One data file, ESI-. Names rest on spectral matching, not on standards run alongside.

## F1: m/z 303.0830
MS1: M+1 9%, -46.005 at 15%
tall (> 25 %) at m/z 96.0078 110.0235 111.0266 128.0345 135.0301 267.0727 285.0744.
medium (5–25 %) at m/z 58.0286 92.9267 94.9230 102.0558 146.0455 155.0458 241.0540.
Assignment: Composition C11H15N2O8-; not identified further. Class: Carboxylic acids and derivatives. It comes off at 1.0 min. Energy setting: 40.
Assigned peaks: 58.0286: C2H4NO-; 96.0078: C4H2NO2-; 102.0558: C4H8NO2-; 110.0235: C5H4NO2- loss of C6H11NO6; 128.0345: C5H6NO3- loss of C6H9NO5; 146.0455: C5H8NO4- loss of C6H7NO4; 155.0458: C6H7N2O3- loss of C5H8O5

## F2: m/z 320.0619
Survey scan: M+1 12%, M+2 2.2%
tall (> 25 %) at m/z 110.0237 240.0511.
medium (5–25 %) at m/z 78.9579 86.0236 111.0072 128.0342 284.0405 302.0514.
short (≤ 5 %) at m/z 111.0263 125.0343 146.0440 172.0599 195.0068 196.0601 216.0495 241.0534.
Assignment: Ion C11H14NO10-, likely [M-H]- of C11H15NO10; structure open. Class: Carboxylic acids and derivatives. It comes off at 1.1 min. Energy setting: 40.
Ranked candidates for C11H15NO10 [M-H]-: O=C(O)CCC(NC(=O)CC(O)(CC(=O)O)C(=O)O)C(=O)O, p=0.47; O=C(O)CCC(NC(=O)C(O)(CC(=O)O)CC(=O)O)C(=O)O, p=0.30; not listed, p=0.23
Assigned peaks: 86.0236: C3H4NO2-; 110.0237: C5H4NO2-; 111.0072: C5H3O3-; 128.0342: C5H6NO3- loss of C6H8O7

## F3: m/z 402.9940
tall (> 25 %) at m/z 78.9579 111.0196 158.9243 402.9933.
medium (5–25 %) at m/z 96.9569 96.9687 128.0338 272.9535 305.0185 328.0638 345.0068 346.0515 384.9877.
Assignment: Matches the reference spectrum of Uridine 5'-diphosphate. Formula C9H14N2O12P2, ion [M-H]-, structure O=c1ccn(C2OC(COP(=O)(O)OP(=O)(O)O)C(O)C2O)c(=O)[nH]1. Belongs to Pyrimidine nucleotides. It comes off at 0.7 min. Energy setting: 40.
Assigned peaks: 78.9579: O3P- metaphosphate; 96.9687: H2O4P- dihydrogen phosphate; 111.0196: C4H3N2O2-; 402.9933: precursor

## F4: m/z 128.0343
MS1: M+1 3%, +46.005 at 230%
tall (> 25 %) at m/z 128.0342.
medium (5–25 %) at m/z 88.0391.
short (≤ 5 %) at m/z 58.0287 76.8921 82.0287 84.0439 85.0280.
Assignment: Composition C5H6NO3-; not identified further. It comes off at 0.6 min. Energy setting: 40.
Assigned peaks: 58.0287: C2H4NO- loss of C3H2O2; 82.0287: C4H4NO- loss of CH2O2; 84.0439: C4H6NO- loss of CO2; 85.0280: C4H5O2- loss of HNCO; 128.0342: precursor

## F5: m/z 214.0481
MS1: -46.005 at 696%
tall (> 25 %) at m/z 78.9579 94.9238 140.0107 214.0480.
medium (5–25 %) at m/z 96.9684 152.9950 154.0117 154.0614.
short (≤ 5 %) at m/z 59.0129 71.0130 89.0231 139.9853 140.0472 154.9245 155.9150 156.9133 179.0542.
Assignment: Composition C5H13NO6P-; not identified further. Class: Glycerophospholipids. It comes off at 0.5 min. Energy setting: 40.
Assigned peaks: 78.9579: O3P- loss of C5H13NO3; 96.9684: H2O4P- loss of C5H11NO2; 140.0107: C2H7NO4P- loss of C3H6O2; 152.9950: C3H6O5P- loss of C2H7NO; 214.0480: precursor

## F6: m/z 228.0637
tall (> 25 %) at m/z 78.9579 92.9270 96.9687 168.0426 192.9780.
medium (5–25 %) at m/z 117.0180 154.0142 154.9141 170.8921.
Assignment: Composition C6H15NO6P-; not identified further. Class: Organic phosphoric acids and derivatives. It comes off at 0.9 min. Energy setting: 40.
Assigned peaks: 78.9579: O3P- loss of C6H15NO3; 96.9687: H2O4P- loss of C6H13NO2; 168.0426: C4H11NO4P- loss of C2H4O2

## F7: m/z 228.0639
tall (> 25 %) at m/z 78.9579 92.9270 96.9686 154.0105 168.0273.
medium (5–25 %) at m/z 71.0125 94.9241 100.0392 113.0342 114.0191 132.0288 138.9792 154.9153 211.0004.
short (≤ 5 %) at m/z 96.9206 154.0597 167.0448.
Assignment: Ion C6H15NO6P-, likely [M-H]- of C6H16NO6P; structure open. Class: Organic phosphoric acids and derivatives. It comes off at 0.5 min. Energy setting: 40.
Ranked candidates for C6H16NO6P [M-H]-: CCNCC(O)C(O)COP(=O)(O)O (in silico), p=0.11; O=P(O)(O)OCC(O)CNCCCO, p=0.06; CC(CO)NCC(O)COP(=O)(O)O (in silico), p=0.03; not listed, p=0.80
Assigned peaks: 71.0125: C3H3O2- loss of C3H12NO4P; 78.9579: O3P- loss of C6H15NO3; 96.9686: H2O4P- loss of C6H13NO2; 100.0392: C4H6NO2- loss of C2H9O4P; 114.0191: C4H4NO3- loss of C2H11O3P; 138.9792: C2H4O5P- loss of C4H11NO

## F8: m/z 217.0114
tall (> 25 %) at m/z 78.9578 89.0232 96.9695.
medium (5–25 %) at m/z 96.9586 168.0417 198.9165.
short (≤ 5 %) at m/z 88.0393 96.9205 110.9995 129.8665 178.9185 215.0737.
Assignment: Composition C4H10O8P-; not identified further. Class: Organic phosphoric acids and derivatives. It comes off at 0.7 min. Energy setting: 40.
Assigned peaks: 78.9578: O3P- loss of C4H10O5; 89.0232: C3H5O3- loss of CH5O5P; 96.9695: H2O4P- loss of C4H8O4

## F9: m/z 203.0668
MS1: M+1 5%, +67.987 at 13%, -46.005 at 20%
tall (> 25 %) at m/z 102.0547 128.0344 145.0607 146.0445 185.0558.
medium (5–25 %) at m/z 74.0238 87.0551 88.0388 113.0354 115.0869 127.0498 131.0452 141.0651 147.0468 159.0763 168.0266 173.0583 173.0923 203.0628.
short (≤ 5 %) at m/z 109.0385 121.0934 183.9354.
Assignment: Composition C7H11N2O5-; not identified further. Class: Carboxylic acids and derivatives. It comes off at 0.5 min. Energy setting: 40.
Assigned peaks: 74.0238: C2H4NO2- loss of C5H7NO3; 87.0551: C3H7N2O- loss of C4H4O4; 88.0388: C3H6NO2- loss of C4H5NO3; 102.0547: C4H8NO2- loss of C3H3NO3; 113.0354: C4H5N2O2- loss of C3H6O3; 115.0869: C5H11N2O- loss of C2O4; 127.0498: C5H7N2O2- loss of C2H4O3; 128.0344: C5H6NO3- loss of C2H5NO2; 131.0452: C4H7N2O3- loss of C3H4O2; 141.0651: C6H9N2O2- loss of CH2O3; 145.0607: C5H9N2O3- loss of C2H2O2; 146.0445: C5H8NO4- loss of C2H3NO; 159.0763: C6H11N2O3- loss of CO2; 185.0558: C7H9N2O4- loss of H2O

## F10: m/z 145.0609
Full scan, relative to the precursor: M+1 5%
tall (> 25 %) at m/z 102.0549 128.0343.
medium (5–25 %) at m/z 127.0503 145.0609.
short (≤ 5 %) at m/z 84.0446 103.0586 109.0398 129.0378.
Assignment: Composition C5H9N2O3-; not identified further. Class: Carboxylic acids and derivatives. May be an in-source fragment of F9. It comes off at 0.5 min. Energy setting: 40.
Assigned peaks: 102.0549: C4H8NO2- loss of HNCO; 127.0503: C5H7N2O2- loss of H2O; 128.0343: C5H6NO3- loss of NH3; 145.0609: precursor

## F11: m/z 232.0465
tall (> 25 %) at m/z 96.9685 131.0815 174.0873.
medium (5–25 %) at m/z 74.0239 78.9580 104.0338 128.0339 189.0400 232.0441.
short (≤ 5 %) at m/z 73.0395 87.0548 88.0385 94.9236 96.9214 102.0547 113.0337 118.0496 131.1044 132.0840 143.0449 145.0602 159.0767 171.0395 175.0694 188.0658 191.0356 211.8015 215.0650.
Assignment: Composition C6H12ClN3NaO3-; not identified further. Another ion of the same compound would help confirm this. It comes off at 0.5 min. Energy setting: 40.
Assigned peaks: 73.0395: C2H5N2O- loss of C4H7ClNNaO2; 74.0239: C2H4NO2- loss of C4H8ClN2NaO; 78.9580: CClO2- loss of C5H12N3NaO; 96.9685: CH2ClO3- loss of C5H10N3Na; 104.0338: C3H6NO3- loss of C3H6ClN2Na; 128.0339: C5H6NO3- loss of CH6ClN2Na; 131.0815: C5H11N2O2- loss of CHClNNaO; 174.0873: C6H12N3O3- loss of ClNa; 189.0400: C5H11ClN2NaO2- loss of HNCO; 232.0441: precursor

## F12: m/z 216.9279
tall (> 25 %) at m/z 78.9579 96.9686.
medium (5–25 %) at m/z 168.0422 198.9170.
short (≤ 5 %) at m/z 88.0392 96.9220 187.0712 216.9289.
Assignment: Unknown. It comes off at 0.6 min. Energy setting: 40.

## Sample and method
Sample origin: Homo sapiens
Mass spectrometer: Thermo Q Exactive HF-X Orbitrap
Preparation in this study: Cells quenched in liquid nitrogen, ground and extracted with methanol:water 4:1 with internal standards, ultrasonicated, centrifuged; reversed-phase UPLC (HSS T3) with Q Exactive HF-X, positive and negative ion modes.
Method: negative ion mode
Strain: SNU-668 Erastin-resistant
Genotype: non-targeting control shRNA
Material: gastric cancer cells
This injection: chromatography: Reversed phase; ACQUITY UPLC HSS T3 (100 x 2.1 mm, 1.8 µm)
Dataset: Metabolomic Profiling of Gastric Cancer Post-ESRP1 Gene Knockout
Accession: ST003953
